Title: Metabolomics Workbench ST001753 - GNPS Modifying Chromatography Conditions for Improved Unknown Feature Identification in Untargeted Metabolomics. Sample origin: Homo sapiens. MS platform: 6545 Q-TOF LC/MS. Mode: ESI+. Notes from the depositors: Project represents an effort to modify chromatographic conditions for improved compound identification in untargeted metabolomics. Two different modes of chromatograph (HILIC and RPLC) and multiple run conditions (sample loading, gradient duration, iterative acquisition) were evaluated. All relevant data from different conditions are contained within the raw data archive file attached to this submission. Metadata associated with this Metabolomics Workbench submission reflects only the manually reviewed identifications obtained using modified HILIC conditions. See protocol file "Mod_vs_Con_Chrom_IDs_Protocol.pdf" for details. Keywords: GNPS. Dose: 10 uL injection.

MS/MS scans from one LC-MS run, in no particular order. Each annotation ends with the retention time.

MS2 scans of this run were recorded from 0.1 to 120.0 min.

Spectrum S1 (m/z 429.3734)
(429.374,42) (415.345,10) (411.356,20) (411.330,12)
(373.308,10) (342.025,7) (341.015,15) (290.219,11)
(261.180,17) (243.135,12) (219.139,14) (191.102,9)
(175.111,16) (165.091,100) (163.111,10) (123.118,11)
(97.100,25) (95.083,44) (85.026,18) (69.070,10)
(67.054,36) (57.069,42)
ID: Ion formula C29H49O2+; adduct and structure open. (p = 0.95). Observed at 59 s.
Annotated peaks: 57.069 C4H9+; 67.054 C5H7+; 69.070 C5H9+; 97.100 C7H13+; 163.111 C11H15O+; 165.091 C10H13O2+; 175.111 C12H15O+; 219.139 C14H19O2+; 373.308 C25H41O2+ (loss of C4H8); 429.374 C29H49O2+ (precursor)

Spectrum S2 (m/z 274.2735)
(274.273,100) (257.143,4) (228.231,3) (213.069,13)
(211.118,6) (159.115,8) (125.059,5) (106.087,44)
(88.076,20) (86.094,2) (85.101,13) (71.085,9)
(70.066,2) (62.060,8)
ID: Ion C16H36NO2+, likely [M+H]+ of C16H35NO2; structure open. (p = 0.92). Observed at 200 s.
Annotated peaks: 62.060 C2H8NO+; 70.066 C4H8N+; 71.085 C5H11+; 85.101 C6H13+; 88.076 C4H10NO+; 106.087 C4H12NO2+; 228.231 C14H30NO+ (loss of C2H6O); 274.273 C16H36NO2+ (precursor)
Possible structures (probability): Lauryldiethanolamine, CCCCCCCCCCCCN(CCO)CCO as [M+H]+ 0.22; Palmitic acid, CCCCCCCCCCCCCCCC(=O)O as [M+NH4]+ 0.07; something else 0.71

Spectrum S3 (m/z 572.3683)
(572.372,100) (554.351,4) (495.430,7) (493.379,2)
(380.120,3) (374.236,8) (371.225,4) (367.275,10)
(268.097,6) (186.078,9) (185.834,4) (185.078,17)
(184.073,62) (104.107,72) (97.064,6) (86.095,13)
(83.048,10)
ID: lysophosphatidylcholine; LPC 22:4; C30H54NO7P; [M+H]+. Double-bond position and branching are not determined. Observed at 191 s.
Annotated peaks: 86.095 C5H12N+; 97.064 C6H9O+; 104.107 C5H14NO+; 268.097 C16H14NO3+; 572.372 C30H55NO7P+ (precursor)

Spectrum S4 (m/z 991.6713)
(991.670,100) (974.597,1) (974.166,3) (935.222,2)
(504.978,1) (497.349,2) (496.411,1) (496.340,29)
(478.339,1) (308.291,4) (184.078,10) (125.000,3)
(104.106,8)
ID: Ion formula C48H101N2O14P2+; adduct and structure open. Class: Glycerophospholipids. (p = 0.98). Observed at 110 s.
Annotated peaks: 104.106 C5H14NO+; 125.000 C2H6O4P+; 991.670 C48H101N2O14P2+ (precursor)

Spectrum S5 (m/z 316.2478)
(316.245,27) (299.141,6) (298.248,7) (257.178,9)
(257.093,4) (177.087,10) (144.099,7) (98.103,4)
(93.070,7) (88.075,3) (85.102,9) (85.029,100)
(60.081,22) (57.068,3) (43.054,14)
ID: C17H33NO4, [M+H]+: CAR 10:0 or an isomer (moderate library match). Class: acylcarnitine. Observed at 221 s.
Annotated peaks: 60.081 C3H10N+; 85.029 C4H5O2+; 85.102 C6H13+; 316.245 C17H34NO4+ (precursor)

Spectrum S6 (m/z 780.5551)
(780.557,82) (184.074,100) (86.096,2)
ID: Ion C44H79NO8P+, likely [M+H]+ of C44H78NO8P; structure open. Class: Glycerophospholipids. (p = 1.00). Observed at 60 s.

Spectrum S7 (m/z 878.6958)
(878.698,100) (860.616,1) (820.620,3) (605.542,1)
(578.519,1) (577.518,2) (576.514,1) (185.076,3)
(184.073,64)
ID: ether phosphatidylcholine; PC O-44:5; C52H96NO7P; [M+H]+. Observed at 63 s.
Annotated peaks: 820.620 C48H87NO7P+ (loss of C4H10); 878.698 C52H97NO7P+ (precursor)

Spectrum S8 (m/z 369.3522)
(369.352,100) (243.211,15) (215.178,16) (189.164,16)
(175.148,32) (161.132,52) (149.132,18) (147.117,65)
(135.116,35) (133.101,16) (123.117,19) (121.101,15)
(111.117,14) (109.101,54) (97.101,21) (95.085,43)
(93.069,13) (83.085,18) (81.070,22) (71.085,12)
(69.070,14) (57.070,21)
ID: Ion formula C27H45+; adduct and structure open. Class: Steroids and steroid derivatives. (p = 1.00). Observed at 58 s.
Annotated peaks: 57.070 C4H9+; 69.070 C5H9+; 71.085 C5H11+; 81.070 C6H9+; 83.085 C6H11+; 93.069 C7H9+; 95.085 C7H11+; 97.101 C7H13+; 109.101 C8H13+; 111.117 C8H15+; 121.101 C9H13+; 123.117 C9H15+; 133.101 C10H13+; 135.116 C10H15+; 147.117 C11H15+; 149.132 C11H17+; 161.132 C12H17+; 175.148 C13H19+; 189.164 C14H21+; 215.178 C16H23+; 243.211 C18H27+; 369.352 C27H45+ (precursor)
